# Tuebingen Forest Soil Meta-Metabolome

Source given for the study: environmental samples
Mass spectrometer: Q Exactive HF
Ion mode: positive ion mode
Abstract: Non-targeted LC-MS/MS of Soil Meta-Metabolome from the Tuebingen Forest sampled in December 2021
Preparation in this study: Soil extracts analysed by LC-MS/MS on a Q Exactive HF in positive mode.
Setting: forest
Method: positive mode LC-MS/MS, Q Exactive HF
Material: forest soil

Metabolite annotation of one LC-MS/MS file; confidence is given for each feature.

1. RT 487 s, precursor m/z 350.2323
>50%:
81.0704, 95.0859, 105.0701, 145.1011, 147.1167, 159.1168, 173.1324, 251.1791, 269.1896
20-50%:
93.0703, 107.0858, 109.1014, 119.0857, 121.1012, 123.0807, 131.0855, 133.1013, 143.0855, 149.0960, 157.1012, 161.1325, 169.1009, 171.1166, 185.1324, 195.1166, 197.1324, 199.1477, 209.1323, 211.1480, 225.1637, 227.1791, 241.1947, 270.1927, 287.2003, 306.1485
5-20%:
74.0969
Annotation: Ion formula C20H32NO4+; adduct and structure open. Confidence 1.00.
Peaks:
- 81.0704 C6H9+
- 93.0703 C7H9+
- 95.0859 C7H11+
- 105.0701 C8H9+
- 107.0858 C8H11+
- 109.1014 C8H13+
- 119.0857 C9H11+
- 123.0807 C8H11O+
- 143.0855 C11H11+
- 149.0960 C10H13O+
- 169.1009 C13H13+
- 199.1477 C15H19+
- 225.1637 C17H21+
- 227.1791 C17H23+
- 241.1947 C18H25+
- 251.1791 C19H23+ (CH9NO4 lost)
- 269.1896 C19H25O+ (CH7NO3 lost)
- 287.2003 C19H27O2+ (CH5NO2 lost)

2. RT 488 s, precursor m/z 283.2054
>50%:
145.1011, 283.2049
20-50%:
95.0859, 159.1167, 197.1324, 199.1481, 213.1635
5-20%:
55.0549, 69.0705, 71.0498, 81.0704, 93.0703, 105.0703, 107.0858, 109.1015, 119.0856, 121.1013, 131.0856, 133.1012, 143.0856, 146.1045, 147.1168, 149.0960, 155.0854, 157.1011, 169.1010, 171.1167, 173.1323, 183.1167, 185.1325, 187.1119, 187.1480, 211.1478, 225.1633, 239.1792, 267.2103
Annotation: Ion formula C20H27O+; adduct and structure open. Confidence 1.00.
Peaks:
- 55.0549 C4H7+
- 69.0705 C5H9+
- 71.0498 C4H7O+
- 81.0704 C6H9+
- 93.0703 C7H9+
- 95.0859 C7H11+
- 105.0703 C8H9+
- 107.0858 C8H11+
- 109.1015 C8H13+
- 119.0856 C9H11+
- 143.0856 C11H11+
- 149.0960 C10H13O+
- 155.0854 C12H11+
- 169.1010 C13H13+
- 183.1167 C14H15+
- 187.1119 C13H15O+ (C7H12 lost)
- 187.1480 C14H19+ (C6H8O lost)
- 197.1324 C15H17+ (C5H10O lost)
- 199.1481 C15H19+ (C5H8O lost)
- 211.1478 C16H19+ (C4H8O lost)
- 213.1635 C16H21+ (C4H6O lost)
- 225.1633 C17H21+ (C3H6O lost)
- 239.1792 C18H23+ (C2H4O lost)
- 283.2049 precursor

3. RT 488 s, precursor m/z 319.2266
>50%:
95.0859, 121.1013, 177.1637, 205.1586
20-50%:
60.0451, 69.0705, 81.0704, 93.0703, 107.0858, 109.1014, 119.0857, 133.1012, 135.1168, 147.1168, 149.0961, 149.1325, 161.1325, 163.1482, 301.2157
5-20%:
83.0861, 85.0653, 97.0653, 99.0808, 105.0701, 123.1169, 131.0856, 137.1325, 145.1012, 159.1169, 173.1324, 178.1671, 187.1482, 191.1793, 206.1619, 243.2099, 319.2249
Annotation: Ion formula C20H31O3+; adduct and structure open. Confidence 1.00.
Peaks:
- 69.0705 C5H9+
- 81.0704 C6H9+
- 83.0861 C6H11+
- 85.0653 C5H9O+
- 93.0703 C7H9+
- 95.0859 C7H11+
- 97.0653 C6H9O+
- 99.0808 C6H11O+
- 105.0701 C8H9+
- 107.0858 C8H11+
- 109.1014 C8H13+
- 119.0857 C9H11+
- 137.1325 C10H17+
- 149.0961 C10H13O+
- 163.1482 C12H19+
- 177.1637 C13H21+
- 187.1482 C14H19+
- 191.1793 C14H23+
- 205.1586 C14H21O+
- 301.2157 C20H29O2+ (H2O lost)
- 319.2249 precursor

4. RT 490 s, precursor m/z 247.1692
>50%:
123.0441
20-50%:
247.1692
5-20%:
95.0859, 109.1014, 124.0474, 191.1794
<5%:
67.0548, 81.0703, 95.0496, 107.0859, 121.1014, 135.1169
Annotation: Ion formula C16H23O2+; adduct and structure open. Confidence 1.00.
Peaks:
- 67.0548 C5H7+
- 95.0496 C6H7O+
- 95.0859 C7H11+
- 109.1014 C8H13+
- 123.0441 C7H7O2+
- 191.1794 C14H23+ (C2O2 lost)
- 247.1692 precursor

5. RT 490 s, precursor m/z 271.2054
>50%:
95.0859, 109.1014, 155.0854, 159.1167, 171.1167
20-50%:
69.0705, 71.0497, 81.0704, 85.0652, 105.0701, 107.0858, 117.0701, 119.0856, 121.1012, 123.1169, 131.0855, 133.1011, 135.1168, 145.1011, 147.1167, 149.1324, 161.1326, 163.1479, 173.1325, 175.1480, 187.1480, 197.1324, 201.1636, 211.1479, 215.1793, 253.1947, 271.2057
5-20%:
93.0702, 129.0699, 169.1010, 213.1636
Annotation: Ion formula C19H27O+; adduct and structure open. Confidence 1.00.
Peaks:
- 69.0705 C5H9+
- 71.0497 C4H7O+
- 81.0704 C6H9+
- 85.0652 C5H9O+
- 93.0702 C7H9+
- 95.0859 C7H11+
- 105.0701 C8H9+
- 107.0858 C8H11+
- 109.1014 C8H13+
- 117.0701 C9H9+
- 119.0856 C9H11+
- 129.0699 C10H9+
- 155.0854 C12H11+
- 163.1479 C12H19+
- 169.1010 C13H13+
- 175.1480 C13H19+ (C6H8O lost)
- 187.1480 C14H19+ (C5H8O lost)
- 197.1324 C15H17+ (C4H10O lost)
- 201.1636 C15H21+ (C4H6O lost)
- 211.1479 C16H19+ (C3H8O lost)
- 213.1636 C16H21+ (C3H6O lost)
- 215.1793 C16H23+ (C3H4O lost)
- 253.1947 C19H25+ (H2O lost)
- 271.2057 precursor

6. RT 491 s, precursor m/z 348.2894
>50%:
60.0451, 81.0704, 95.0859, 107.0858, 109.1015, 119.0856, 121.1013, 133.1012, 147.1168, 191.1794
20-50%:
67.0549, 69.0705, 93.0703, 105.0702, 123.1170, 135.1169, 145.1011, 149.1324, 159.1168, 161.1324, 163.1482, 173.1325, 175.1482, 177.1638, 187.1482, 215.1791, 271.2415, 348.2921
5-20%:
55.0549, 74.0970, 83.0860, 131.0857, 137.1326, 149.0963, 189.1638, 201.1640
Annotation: Ion formula C22H38NO2+; adduct and structure open. Confidence 0.96.
Peaks:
- 55.0549 C4H7+
- 60.0451 C2H6NO+
- 67.0549 C5H7+
- 69.0705 C5H9+
- 74.0970 C4H12N+
- 81.0704 C6H9+
- 83.0860 C6H11+
- 93.0703 C7H9+
- 95.0859 C7H11+
- 105.0702 C8H9+
- 107.0858 C8H11+
- 109.1015 C8H13+
- 119.0856 C9H11+
- 137.1326 C10H17+
- 149.0963 C10H13O+
- 163.1482 C12H19+
- 175.1482 C13H19+
- 177.1638 C13H21+
- 187.1482 C14H19+
- 189.1638 C14H21+
- 191.1794 C14H23+
- 201.1640 C15H21+
- 215.1791 C16H23+
- 271.2415 C20H31+ (C2H7NO2 lost)
- 348.2921 precursor

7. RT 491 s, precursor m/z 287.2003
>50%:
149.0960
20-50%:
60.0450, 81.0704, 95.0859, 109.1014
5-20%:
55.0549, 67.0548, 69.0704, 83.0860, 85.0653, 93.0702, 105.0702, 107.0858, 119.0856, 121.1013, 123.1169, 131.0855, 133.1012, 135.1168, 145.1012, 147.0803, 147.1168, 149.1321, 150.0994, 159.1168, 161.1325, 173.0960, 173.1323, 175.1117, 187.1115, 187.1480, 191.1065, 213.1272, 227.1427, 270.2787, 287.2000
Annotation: Ion formula C19H27O2+; adduct and structure open. Confidence 0.99.
Peaks:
- 55.0549 C4H7+
- 67.0548 C5H7+
- 69.0704 C5H9+
- 81.0704 C6H9+
- 83.0860 C6H11+
- 85.0653 C5H9O+
- 93.0702 C7H9+
- 95.0859 C7H11+
- 105.0702 C8H9+
- 107.0858 C8H11+
- 109.1014 C8H13+
- 119.0856 C9H11+
- 147.0803 C10H11O+
- 149.0960 C10H13O+
- 173.0960 C12H13O+
- 175.1117 C12H15O+
- 187.1115 C13H15O+
- 187.1480 C14H19+
- 191.1065 C12H15O2+ (C7H12 lost)
- 213.1272 C15H17O+ (C4H10O lost)
- 227.1427 C16H19O+ (C3H8O lost)
- 287.2000 precursor

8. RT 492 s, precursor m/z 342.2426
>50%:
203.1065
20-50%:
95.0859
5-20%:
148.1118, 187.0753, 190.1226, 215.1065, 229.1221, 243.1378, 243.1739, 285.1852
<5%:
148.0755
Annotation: Ion formula C22H32NO2+; adduct and structure open. Confidence 1.00.
Peaks:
- 95.0859 C7H11+
- 148.0755 C9H10NO+
- 148.1118 C10H14N+
- 187.0753 C12H11O2+
- 190.1226 C12H16NO+
- 203.1065 C13H15O2+
- 215.1065 C14H15O2+
- 229.1221 C15H17O2+
- 243.1378 C16H19O2+ (C6H13N lost)
- 243.1739 C17H23O+ (C5H9NO lost)
- 285.1852 C19H25O2+ (C3H7N lost)

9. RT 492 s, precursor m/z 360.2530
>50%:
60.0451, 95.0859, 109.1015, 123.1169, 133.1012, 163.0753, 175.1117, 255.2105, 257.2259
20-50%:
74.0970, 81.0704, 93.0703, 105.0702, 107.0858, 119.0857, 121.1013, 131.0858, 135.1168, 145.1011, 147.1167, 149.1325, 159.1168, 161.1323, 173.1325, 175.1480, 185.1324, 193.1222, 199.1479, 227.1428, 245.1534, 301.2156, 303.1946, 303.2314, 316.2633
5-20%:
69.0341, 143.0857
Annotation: Ion formula C22H34NO3+; adduct and structure open. Confidence 1.00.
Peaks:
- 60.0451 C2H6NO+
- 69.0341 C4H5O+
- 74.0970 C4H12N+
- 81.0704 C6H9+
- 93.0703 C7H9+
- 95.0859 C7H11+
- 105.0702 C8H9+
- 107.0858 C8H11+
- 109.1015 C8H13+
- 119.0857 C9H11+
- 143.0857 C11H11+
- 163.0753 C10H11O2+
- 175.1117 C12H15O+
- 175.1480 C13H19+
- 193.1222 C12H17O2+
- 199.1479 C15H19+
- 227.1428 C16H19O+
- 245.1534 C16H21O2+
- 255.2105 C19H27+
- 257.2259 C19H29+
- 301.2156 C20H29O2+ (C2H5NO lost)
- 303.2314 C20H31O2+ (C2H3NO lost)
- 316.2633 C21H34NO+ (CO2 lost)

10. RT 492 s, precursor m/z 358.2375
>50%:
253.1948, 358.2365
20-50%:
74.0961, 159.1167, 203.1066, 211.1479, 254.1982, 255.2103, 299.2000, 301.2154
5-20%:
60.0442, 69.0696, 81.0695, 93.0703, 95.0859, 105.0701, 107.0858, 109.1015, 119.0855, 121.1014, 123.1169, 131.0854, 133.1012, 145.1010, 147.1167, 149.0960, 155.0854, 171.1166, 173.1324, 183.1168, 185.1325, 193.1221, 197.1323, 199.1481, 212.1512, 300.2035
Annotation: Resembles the [M+CH3CN+H]+ spectrum of a known compound (C=CC1(C)C=C2C(O)CC3C(C)(C(=O)O)CCCC3(C)C2CC1, m/z 360.2533); the precursor differs by -H2. Ion C22H32NO3+, neutral C20H28O3. The formula is firmer than the structure.
Peaks:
- 81.0695 C6H9+
- 93.0703 C7H9+
- 95.0859 C7H11+
- 105.0701 C8H9+
- 107.0858 C8H11+
- 109.1015 C8H13+
- 119.0855 C9H11+
- 155.0854 C12H11+
- 183.1168 C14H15+
- 193.1221 C12H17O2+
- 197.1323 C15H17+
- 199.1481 C15H19+
- 203.1066 C13H15O2+
- 211.1479 C16H19+
- 253.1948 C19H25+
- 255.2103 C19H27+
- 299.2000 C20H27O2+ (C2H5NO lost)
- 358.2365 precursor

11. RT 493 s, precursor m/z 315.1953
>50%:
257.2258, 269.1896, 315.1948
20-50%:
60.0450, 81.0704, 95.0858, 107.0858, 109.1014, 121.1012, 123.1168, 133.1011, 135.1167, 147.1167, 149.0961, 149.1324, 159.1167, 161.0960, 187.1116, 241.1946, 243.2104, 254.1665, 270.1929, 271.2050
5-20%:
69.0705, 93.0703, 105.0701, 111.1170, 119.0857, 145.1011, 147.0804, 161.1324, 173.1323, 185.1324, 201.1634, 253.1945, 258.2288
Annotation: Ion formula C20H27O3+; adduct and structure open. Confidence 1.00.
Peaks:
- 69.0705 C5H9+
- 81.0704 C6H9+
- 93.0703 C7H9+
- 95.0858 C7H11+
- 105.0701 C8H9+
- 107.0858 C8H11+
- 109.1014 C8H13+
- 111.1170 C8H15+
- 119.0857 C9H11+
- 147.0804 C10H11O+
- 149.0961 C10H13O+
- 161.0960 C11H13O+
- 187.1116 C13H15O+
- 201.1634 C15H21+
- 241.1946 C18H25+ (C2H2O3 lost)
- 243.2104 C18H27+ (C2O3 lost)
- 253.1945 C19H25+ (CH2O3 lost)
- 254.1665 C18H22O+•
- 269.1896 C19H25O+ (CH2O2 lost)
- 271.2050 C19H27O+ (CO2 lost)
- 315.1948 precursor

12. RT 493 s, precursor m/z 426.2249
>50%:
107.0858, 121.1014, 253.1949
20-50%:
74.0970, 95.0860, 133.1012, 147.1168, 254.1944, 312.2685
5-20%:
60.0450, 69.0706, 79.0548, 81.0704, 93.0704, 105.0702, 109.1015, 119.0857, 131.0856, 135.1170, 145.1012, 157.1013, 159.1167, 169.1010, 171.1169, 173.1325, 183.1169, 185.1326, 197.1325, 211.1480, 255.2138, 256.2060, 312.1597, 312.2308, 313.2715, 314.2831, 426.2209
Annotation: Ion formula C23H33NNaO5+; adduct and structure open. This ion alone may not settle the call. Confidence 0.93.
Peaks:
- 60.0450 C2H6NO+
- 69.0706 C5H9+
- 74.0970 C4H12N+
- 79.0548 C6H7+
- 81.0704 C6H9+
- 93.0704 C7H9+
- 95.0860 C7H11+
- 105.0702 C8H9+
- 107.0858 C8H11+
- 109.1015 C8H13+
- 119.0857 C9H11+
- 169.1010 C13H13+
- 183.1169 C14H15+
- 197.1325 C15H17+
- 211.1480 C16H19+
- 253.1949 C19H25+
- 256.2060 C18H26N+
- 312.1597 C19H22NO3+
- 312.2308 C19H31NNaO+
- 426.2209 precursor

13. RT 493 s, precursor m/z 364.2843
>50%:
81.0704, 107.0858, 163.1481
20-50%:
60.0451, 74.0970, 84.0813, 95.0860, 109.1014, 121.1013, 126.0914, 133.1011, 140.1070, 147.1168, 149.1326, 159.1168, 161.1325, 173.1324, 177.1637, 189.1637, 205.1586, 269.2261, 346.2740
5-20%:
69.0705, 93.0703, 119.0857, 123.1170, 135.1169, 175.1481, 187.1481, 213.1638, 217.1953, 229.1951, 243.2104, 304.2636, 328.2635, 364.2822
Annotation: Ion formula C22H38NO3+; adduct and structure open. Confidence 1.00.
Peaks:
- 60.0451 C2H6NO+
- 69.0705 C5H9+
- 74.0970 C4H12N+
- 81.0704 C6H9+
- 84.0813 C5H10N+
- 93.0703 C7H9+
- 95.0860 C7H11+
- 107.0858 C8H11+
- 109.1014 C8H13+
- 119.0857 C9H11+
- 126.0914 C7H12NO+
- 140.1070 C8H14NO+
- 163.1481 C12H19+
- 175.1481 C13H19+
- 177.1637 C13H21+
- 187.1481 C14H19+
- 189.1637 C14H21+
- 205.1586 C14H21O+
- 217.1953 C16H25+
- 229.1951 C17H25+
- 243.2104 C18H27+
- 269.2261 C20H29+ (C2H9NO3 lost)
- 304.2636 C20H34NO+ (C2H4O2 lost)
- 328.2635 C22H34NO+ (2 H2O lost)
- 346.2740 C22H36NO2+ (H2O lost)
- 364.2822 precursor

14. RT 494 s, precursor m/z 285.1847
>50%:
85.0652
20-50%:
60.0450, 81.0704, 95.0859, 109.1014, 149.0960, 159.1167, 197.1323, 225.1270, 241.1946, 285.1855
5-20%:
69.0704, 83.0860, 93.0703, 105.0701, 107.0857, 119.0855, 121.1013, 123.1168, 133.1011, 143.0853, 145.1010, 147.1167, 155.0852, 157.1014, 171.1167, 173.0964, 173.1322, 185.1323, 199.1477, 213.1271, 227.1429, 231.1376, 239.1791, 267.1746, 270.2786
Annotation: Ion formula C19H25O2+; adduct and structure open. Confidence 0.99.
Peaks:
- 69.0704 C5H9+
- 81.0704 C6H9+
- 83.0860 C6H11+
- 85.0652 C5H9O+
- 93.0703 C7H9+
- 95.0859 C7H11+
- 105.0701 C8H9+
- 107.0857 C8H11+
- 109.1014 C8H13+
- 119.0855 C9H11+
- 143.0853 C11H11+
- 149.0960 C10H13O+
- 155.0852 C12H11+
- 173.0964 C12H13O+
- 197.1323 C15H17+ (C4H8O2 lost)
- 199.1477 C15H19+ (C4H6O2 lost)
- 213.1271 C15H17O+ (C4H8O lost)
- 225.1270 C16H17O+ (C3H8O lost)
- 227.1429 C16H19O+ (C3H6O lost)
- 231.1376 C15H19O2+ (C4H6 lost)
- 239.1791 C18H23+ (CH2O2 lost)
- 241.1946 C18H25+ (CO2 lost)
- 267.1746 C19H23O+ (H2O lost)
- 285.1855 precursor

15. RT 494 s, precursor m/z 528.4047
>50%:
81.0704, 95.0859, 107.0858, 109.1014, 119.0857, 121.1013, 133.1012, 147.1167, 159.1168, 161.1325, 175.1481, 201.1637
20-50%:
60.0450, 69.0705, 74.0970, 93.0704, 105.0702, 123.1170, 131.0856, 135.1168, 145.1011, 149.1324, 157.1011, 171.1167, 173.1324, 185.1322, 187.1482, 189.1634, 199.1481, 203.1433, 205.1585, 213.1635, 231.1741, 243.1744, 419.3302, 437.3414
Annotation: Best ion formula, uncertain: C33H54NO4+. Confidence 0.69.
Peaks:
- 60.0450 C2H6NO+
- 69.0705 C5H9+
- 74.0970 C4H12N+
- 81.0704 C6H9+
- 93.0704 C7H9+
- 95.0859 C7H11+
- 105.0702 C8H9+
- 107.0858 C8H11+
- 109.1014 C8H13+
- 119.0857 C9H11+
- 175.1481 C13H19+
- 187.1482 C14H19+
- 189.1634 C14H21+
- 199.1481 C15H19+
- 201.1637 C15H21+
- 203.1433 C14H19O+
- 205.1585 C14H21O+
- 213.1635 C16H21+
- 231.1741 C16H23O+
- 243.1744 C17H23O+
- 419.3302 C30H43O+
- 437.3414 C30H45O2+ (C3H9NO2 lost)

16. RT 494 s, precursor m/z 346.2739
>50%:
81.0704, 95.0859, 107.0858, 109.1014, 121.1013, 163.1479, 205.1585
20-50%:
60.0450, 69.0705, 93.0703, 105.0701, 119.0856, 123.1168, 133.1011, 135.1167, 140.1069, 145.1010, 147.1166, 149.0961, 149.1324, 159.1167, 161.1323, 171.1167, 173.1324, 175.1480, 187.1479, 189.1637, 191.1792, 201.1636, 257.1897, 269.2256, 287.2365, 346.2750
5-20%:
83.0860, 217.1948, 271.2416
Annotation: Ion formula C22H36NO2+; adduct and structure open. Likely class: Prenol lipids. Confidence 0.99.
Peaks:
- 60.0450 C2H6NO+
- 69.0705 C5H9+
- 81.0704 C6H9+
- 83.0860 C6H11+
- 93.0703 C7H9+
- 95.0859 C7H11+
- 105.0701 C8H9+
- 107.0858 C8H11+
- 109.1014 C8H13+
- 119.0856 C9H11+
- 140.1069 C8H14NO+
- 149.0961 C10H13O+
- 163.1479 C12H19+
- 175.1480 C13H19+
- 187.1479 C14H19+
- 189.1637 C14H21+
- 191.1792 C14H23+
- 201.1636 C15H21+
- 205.1585 C14H21O+
- 217.1948 C16H25+
- 257.1897 C18H25O+ (C4H11NO lost)
- 271.2416 C20H31+ (C2H5NO2 lost)
- 287.2365 C20H31O+ (C2H5NO lost)
- 346.2750 precursor

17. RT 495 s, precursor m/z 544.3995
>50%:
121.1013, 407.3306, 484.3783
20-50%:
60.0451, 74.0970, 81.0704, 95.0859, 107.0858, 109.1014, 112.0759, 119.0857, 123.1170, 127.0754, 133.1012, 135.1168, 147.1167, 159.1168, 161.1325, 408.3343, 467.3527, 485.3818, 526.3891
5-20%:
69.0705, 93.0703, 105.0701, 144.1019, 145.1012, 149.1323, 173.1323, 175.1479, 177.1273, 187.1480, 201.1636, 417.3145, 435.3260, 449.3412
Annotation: Ion formula C33H54NO5+; adduct and structure open. Confidence 0.99.
Peaks:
- 69.0705 C5H9+
- 81.0704 C6H9+
- 93.0703 C7H9+
- 95.0859 C7H11+
- 105.0701 C8H9+
- 107.0858 C8H11+
- 109.1014 C8H13+
- 119.0857 C9H11+
- 127.0754 C7H11O2+
- 175.1479 C13H19+
- 177.1273 C12H17O+
- 187.1480 C14H19+
- 201.1636 C15H21+
- 407.3306 C29H43O+
- 417.3145 C30H41O+
- 435.3260 C30H43O2+
- 449.3412 C31H45O2+ (C2H9NO3 lost)
- 467.3527 C31H47O3+ (C2H7NO2 lost)
- 484.3783 C31H50NO3+ (C2H4O2 lost)
- 526.3891 C33H52NO4+ (H2O lost)

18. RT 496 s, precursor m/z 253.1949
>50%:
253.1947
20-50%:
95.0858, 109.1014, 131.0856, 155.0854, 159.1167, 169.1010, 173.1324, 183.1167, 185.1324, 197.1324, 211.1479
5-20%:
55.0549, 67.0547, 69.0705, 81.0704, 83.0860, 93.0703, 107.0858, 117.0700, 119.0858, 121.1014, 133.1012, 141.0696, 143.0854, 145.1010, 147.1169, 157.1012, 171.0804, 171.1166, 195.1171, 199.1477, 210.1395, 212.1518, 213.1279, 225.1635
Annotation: Ion formula C19H25+; adduct and structure open. Confidence 1.00.
Peaks:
- 55.0549 C4H7+
- 67.0547 C5H7+
- 69.0705 C5H9+
- 81.0704 C6H9+
- 83.0860 C6H11+
- 93.0703 C7H9+
- 95.0858 C7H11+
- 107.0858 C8H11+
- 109.1014 C8H13+
- 117.0700 C9H9+
- 119.0858 C9H11+
- 141.0696 C11H9+
- 143.0854 C11H11+
- 155.0854 C12H11+ (C7H14 lost)
- 169.1010 C13H13+ (C6H12 lost)
- 183.1167 C14H15+ (C5H10 lost)
- 195.1171 C15H15+ (C4H10 lost)
- 197.1324 C15H17+ (C4H8 lost)
- 199.1477 C15H19+ (C4H6 lost)
- 210.1395 C16H18+•
- 211.1479 C16H19+ (C3H6 lost)
- 225.1635 C17H21+ (C2H4 lost)
- 253.1947 precursor
